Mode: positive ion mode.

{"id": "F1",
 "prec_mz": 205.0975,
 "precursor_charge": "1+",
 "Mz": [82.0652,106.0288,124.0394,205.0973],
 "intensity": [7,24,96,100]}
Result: Ion C11H13N2O2+, likely [M+H]+ of C11H12N2O2; structure open. Class: Pyridines and derivatives. Confidence 0.94. RT = 1.0 min CE 30.
Peaks: 205.0973 C11H13N2O2+ (precursor); 124.0394 C6H6NO2+ loss of C5H7N; 106.0288 C6H4NO+ loss of C5H9NO; 82.0652 C5H8N+ loss of C6H5NO2
Candidates for C11H12N2O2 [M+H]+, with the chance of each: N#CCCCCOC(=O)c1cccnc1 (in silico): 0.11; none of these: 0.89

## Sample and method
Source: Arabidopsis thaliana
Acquired on: Thermo Q Exactive HF hybrid Orbitrap
Method: HILIC amide, positive mode
Material: plant tissue
Data set: Arabidopsis Nit1 knockout metabolomics
